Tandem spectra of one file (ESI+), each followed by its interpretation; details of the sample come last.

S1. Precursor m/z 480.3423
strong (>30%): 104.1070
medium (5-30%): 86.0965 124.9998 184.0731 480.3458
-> The ion is C24H51NO6P+. Likely class: Glycerophospholipids. Estimated probability 1.00. Retention time: 4.7 min.
Fragment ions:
  480.3458 = C24H51NO6P+ precursor
  184.0731 = C5H15NO4P+
  124.9998 = C2H6O4P+
  104.1070 = C5H14NO+
  86.0965 = C5H12N+

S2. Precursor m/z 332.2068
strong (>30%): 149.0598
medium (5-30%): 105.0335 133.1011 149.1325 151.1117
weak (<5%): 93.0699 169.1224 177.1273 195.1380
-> Precursor ion composition C16H30NO6+; no structure assigned. Retention time: 4.7 min.
Fragment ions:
  151.1117 = C10H15O+
  149.1325 = C11H17+
  149.0598 = C9H9O2+
  133.1011 = C10H13+
  105.0335 = C7H5O+

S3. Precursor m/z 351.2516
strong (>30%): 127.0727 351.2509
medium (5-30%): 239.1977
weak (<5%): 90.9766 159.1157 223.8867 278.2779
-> No confident match or formula. Retention time: 4.7 min.

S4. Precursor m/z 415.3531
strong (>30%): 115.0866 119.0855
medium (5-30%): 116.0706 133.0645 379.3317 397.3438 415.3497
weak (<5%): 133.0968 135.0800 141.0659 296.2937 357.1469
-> Ion C23H47N2O4+, likely [M+H]+ of C23H46N2O4; structure open. Likely class: Carboxylic acids and derivatives. Estimated probability 0.96. Retention time: 4.7 min.
Possible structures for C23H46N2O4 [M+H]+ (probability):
  3-hydroxyoctadecanoyl ornithine, CCCCCCCCCCCCCCCC(O)CC(=O)NC(CCCN)C(=O)O, p=0.19
  other, p=0.81
Fragment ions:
  415.3497 = C23H47N2O4+ precursor
  397.3438 = C23H45N2O3+ loss of H2O
  379.3317 = C23H43N2O2+ loss of 2 H2O
  296.2937 = C19H38NO+
  133.0645 = C9H9O+
  119.0855 = C9H11+
  116.0706 = C5H10NO2+
  115.0866 = C5H11N2O+

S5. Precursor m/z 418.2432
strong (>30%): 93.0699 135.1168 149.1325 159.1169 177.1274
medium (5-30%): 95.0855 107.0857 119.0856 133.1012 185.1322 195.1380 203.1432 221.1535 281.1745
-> Ion C20H36NO8+, likely [M+NH4]+ of C20H32O8; structure open. Estimated probability 0.99. Retention time: 4.8 min.
Fragment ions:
  281.1745 = C16H25O4+
  221.1535 = C14H21O2+
  203.1432 = C14H19O+
  195.1380 = C12H19O2+
  185.1322 = C14H17+
  177.1274 = C12H17O+
  159.1169 = C12H15+
  149.1325 = C11H17+
  135.1168 = C10H15+
  133.1012 = C10H13+
  119.0856 = C9H11+
  107.0857 = C8H11+
  95.0855 = C7H11+
  93.0699 = C7H9+

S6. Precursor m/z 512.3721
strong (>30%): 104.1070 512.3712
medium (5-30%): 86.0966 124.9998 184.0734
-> The ion is C25H55NO7P+. Likely class: Glycerophospholipids. Estimated probability 0.99. Retention time: 4.8 min.
Fragment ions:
  512.3712 = C25H55NO7P+ precursor
  184.0734 = C5H15NO4P+
  124.9998 = C2H6O4P+
  104.1070 = C5H14NO+
  86.0966 = C5H12N+

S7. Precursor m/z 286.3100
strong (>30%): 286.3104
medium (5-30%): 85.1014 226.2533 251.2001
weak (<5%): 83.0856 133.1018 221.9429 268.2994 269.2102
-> Ion C18H40NO+, likely [M+H]+ of C18H39NO; structure open. Estimated probability 0.91. Retention time: 4.8 min.
Fragment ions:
  286.3104 = C18H40NO+ precursor
  268.2994 = C18H38N+ loss of H2O
  226.2533 = C15H32N+ loss of C3H8O
  85.1014 = C6H13+
  83.0856 = C6H11+

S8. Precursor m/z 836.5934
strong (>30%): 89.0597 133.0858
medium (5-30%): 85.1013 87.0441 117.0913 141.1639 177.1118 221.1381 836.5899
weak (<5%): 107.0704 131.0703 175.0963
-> Ion C40H86NO16+, likely [M+NH4]+ of C40H82O16; structure open. Likely class: Organooxygen compounds. Estimated probability 0.98. Retention time: 4.8 min.
Possible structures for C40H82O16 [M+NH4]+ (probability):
  CCCCCCCCCCOCCOCCOCCOCCOCCOCCOCCOCCOCCOCCOCCOCCOCCOCCOCCO, p=0.43
  other, p=0.57
Fragment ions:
  836.5899 = C40H86NO16+ precursor
  221.1381 = C10H21O5+
  177.1118 = C8H17O4+
  175.0963 = C8H15O4+
  141.1639 = C10H21+
  133.0858 = C6H13O3+
  131.0703 = C6H11O3+
  117.0913 = C6H13O2+
  89.0597 = C4H9O2+
  87.0441 = C4H7O2+
  85.1013 = C6H13+

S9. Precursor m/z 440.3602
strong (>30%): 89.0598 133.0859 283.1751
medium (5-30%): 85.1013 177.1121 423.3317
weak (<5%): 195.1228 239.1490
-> Ion C22H50NO7+, likely [M+NH4]+ of C22H46O7; structure open. Likely class: Organooxygen compounds. Estimated probability 0.98. Retention time: 5.0 min.
Possible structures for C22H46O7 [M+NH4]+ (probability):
  CCCCCCCCCCOCCOCCOCCOCCOCCOCCO, p=0.45
  CC(C)CCCCCCCOCCOCCOCCOCCOCCOCCO, p=0.06
  other, p=0.49
Fragment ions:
  423.3317 = C22H47O7+ loss of NH3
  283.1751 = C12H27O7+
  195.1228 = C8H19O5+
  177.1121 = C8H17O4+
  133.0859 = C6H13O3+
  89.0598 = C4H9O2+
  85.1013 = C6H13+

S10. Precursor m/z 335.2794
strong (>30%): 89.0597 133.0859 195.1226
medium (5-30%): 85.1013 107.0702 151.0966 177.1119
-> The ion is C18H39O5+. Likely class: Organooxygen compounds. Estimated probability 1.00. Retention time: 5.0 min.
Fragment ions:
  195.1226 = C8H19O5+
  151.0966 = C6H15O4+
  107.0702 = C4H11O3+
  85.1013 = C6H13+

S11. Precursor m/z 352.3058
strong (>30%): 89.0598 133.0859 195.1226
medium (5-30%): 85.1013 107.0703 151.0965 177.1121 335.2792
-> Ion C18H42NO5+, likely [M+NH4]+ of C18H38O5; structure open. Likely class: Organooxygen compounds. Estimated probability 0.98. Retention time: 5.0 min.
Possible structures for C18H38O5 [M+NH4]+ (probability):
  2-[2-[2-(2-decoxyethoxy)ethoxy]ethoxy]ethanol, CCCCCCCCCCOCCOCCOCCOCCO, p=0.37
  2-[2-[2-[2-(8-methylnonoxy)ethoxy]ethoxy]ethoxy]ethanol, CC(C)CCCCCCCOCCOCCOCCOCCO, p=0.05
  other, p=0.58
Fragment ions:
  335.2792 = C18H39O5+ loss of NH3
  195.1226 = C8H19O5+
  151.0965 = C6H15O4+
  107.0703 = C4H11O3+
  85.1013 = C6H13+

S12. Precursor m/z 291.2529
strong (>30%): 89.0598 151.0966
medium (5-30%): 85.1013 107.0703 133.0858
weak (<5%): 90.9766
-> Ion C16H35O4+, likely [M+H]+ of C16H34O4; structure open. Likely class: Organooxygen compounds. Estimated probability 0.99. Retention time: 5.0 min.
Possible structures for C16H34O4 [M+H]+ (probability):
  2-[2-(2-decoxyethoxy)ethoxy]ethanol, CCCCCCCCCCOCCOCCOCCO, p=0.30
  2-[2-[2-(8-methylnonoxy)ethoxy]ethoxy]ethanol, CC(C)CCCCCCCOCCOCCOCCO, p=0.16
  2-[2-[2-(7-methylnonoxy)ethoxy]ethoxy]ethanol, CCC(C)CCCCCCOCCOCCOCCO, p=0.06
  2-[2-[2-(3-methylnonoxy)ethoxy]ethoxy]ethanol, CCCCCCC(C)CCOCCOCCOCCO, p=0.06
  other, p=0.42
Fragment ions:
  151.0966 = C6H15O4+
  107.0703 = C4H11O3+
  85.1013 = C6H13+

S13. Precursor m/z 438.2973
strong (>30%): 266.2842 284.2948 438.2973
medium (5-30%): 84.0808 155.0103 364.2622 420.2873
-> C21H44NO6P, seen as [M+H]+: LPE O-16:1. Class: ether lysophosphatidylethanolamine. Retention time: 5.0 min.
Fragment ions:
  438.2973 = C21H45NO6P+ precursor
  420.2873 = C21H43NO5P+ loss of H2O
  364.2622 = C18H39NO4P+ loss of C3H6O2
  284.2948 = C18H38NO+
  266.2842 = C18H36N+
  155.0103 = C3H8O5P+
  84.0808 = C5H10N+

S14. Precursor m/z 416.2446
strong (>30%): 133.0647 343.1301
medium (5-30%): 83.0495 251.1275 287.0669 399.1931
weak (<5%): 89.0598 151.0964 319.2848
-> Unknown. Retention time: 5.0 min.

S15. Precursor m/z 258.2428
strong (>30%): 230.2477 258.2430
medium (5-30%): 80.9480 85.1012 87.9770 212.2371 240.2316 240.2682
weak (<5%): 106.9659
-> Ion C15H32NO2+, likely [M+H]+ of C15H31NO2; structure open. Estimated probability 0.91. Retention time: 5.0 min.
Fragment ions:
  258.2430 = C15H32NO2+ precursor
  240.2316 = C15H30NO+ loss of H2O
  230.2477 = C14H32NO+ loss of CO
  212.2371 = C14H30N+ loss of CH2O2
  85.1012 = C6H13+

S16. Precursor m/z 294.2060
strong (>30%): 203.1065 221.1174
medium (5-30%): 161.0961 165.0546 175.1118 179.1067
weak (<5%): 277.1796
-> The ion is C17H28NO3+. Likely class: Benzene and substituted derivatives. Estimated probability 1.00. Retention time: 5.1 min.
Fragment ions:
  221.1174 = C13H17O3+ loss of C4H11N
  179.1067 = C11H15O2+
  175.1118 = C12H15O+
  165.0546 = C9H9O3+
  161.0961 = C11H13O+

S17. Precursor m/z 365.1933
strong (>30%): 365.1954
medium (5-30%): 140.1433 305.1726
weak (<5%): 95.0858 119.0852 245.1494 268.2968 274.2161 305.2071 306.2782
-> Ion C18H30NaO6+, likely [M+Na]+ of C18H30O6; structure open. Estimated probability 0.96. Retention time: 5.2 min.
Fragment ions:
  365.1954 = C18H30NaO6+ precursor
  305.1726 = C16H26NaO4+ loss of C2H4O2
  119.0852 = C9H11+
  95.0858 = C7H11+

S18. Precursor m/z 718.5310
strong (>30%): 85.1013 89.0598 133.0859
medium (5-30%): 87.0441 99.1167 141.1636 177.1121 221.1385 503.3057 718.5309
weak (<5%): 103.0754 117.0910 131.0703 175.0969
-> Ion C35H76NO13+, likely [M+NH4]+ of C35H72O13; structure open. Likely class: Organooxygen compounds. Estimated probability 0.95. Retention time: 5.2 min.
Possible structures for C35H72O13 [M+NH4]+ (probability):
  CCCCCCCCCCCOCCOCCOCCOCCOCCOCCOCCOCCOCCOCCOCCOCCO, p=0.48
  other, p=0.52
Fragment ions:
  718.5309 = C35H76NO13+ precursor
  503.3057 = C22H47O12+
  221.1385 = C10H21O5+
  177.1121 = C8H17O4+
  141.1636 = C10H21+
  133.0859 = C6H13O3+
  131.0703 = C6H11O3+
  103.0754 = C5H11O2+
  99.1167 = C7H15+
  89.0598 = C4H9O2+
  87.0441 = C4H7O2+
  85.1013 = C6H13+

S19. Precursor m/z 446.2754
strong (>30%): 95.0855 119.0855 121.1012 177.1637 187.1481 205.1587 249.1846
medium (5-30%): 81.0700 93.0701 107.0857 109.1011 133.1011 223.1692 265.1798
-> Ion C22H40NO8+, likely [M+NH4]+ of C22H36O8; structure open. Estimated probability 0.99. Retention time: 5.2 min.
Fragment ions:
  265.1798 = C16H25O3+
  249.1846 = C16H25O2+
  223.1692 = C14H23O2+
  205.1587 = C14H21O+
  187.1481 = C14H19+
  177.1637 = C13H21+
  133.1011 = C10H13+
  121.1012 = C9H13+
  119.0855 = C9H11+
  109.1011 = C8H13+
  107.0857 = C8H11+
  95.0855 = C7H11+
  93.0701 = C7H9+
  81.0700 = C6H9+

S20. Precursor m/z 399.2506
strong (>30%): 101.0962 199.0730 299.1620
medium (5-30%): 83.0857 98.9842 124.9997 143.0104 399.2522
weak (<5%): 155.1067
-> Neutral formula C18H39O7P ([M+H]+); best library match Tri(butoxyethyl)phosphate, SMILES CCCCOCCOP(=O)(OCCOCCCC)OCCOCCCC. Belongs to Organic acids and derivatives > Organic phosphoric acids and derivatives. Retention time: 5.2 min.
Fragment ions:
  399.2522 = C18H40O7P+ precursor
  299.1620 = C12H28O6P+ from *OP(=O)(OCCOCCCC)OCCOCCCC
  199.0730 = C6H16O5P+
  143.0104 = C2H8O5P+
  124.9997 = C2H6O4P+
  101.0962 = C6H13O+ from *CCOCCCC
  98.9842 = H4O4P+
  83.0857 = C6H11+

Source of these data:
Source: Tunicata
Acquired on: Q Exactive
Preparation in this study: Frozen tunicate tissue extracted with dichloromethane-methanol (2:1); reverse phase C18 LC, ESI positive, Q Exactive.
Extract: dichloromethane-methanol (2:1)
Method: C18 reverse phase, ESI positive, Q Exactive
Material: tunicate tissue
Strain: Didemnum sp 006 RSA SPN Brightorangecrust
Study: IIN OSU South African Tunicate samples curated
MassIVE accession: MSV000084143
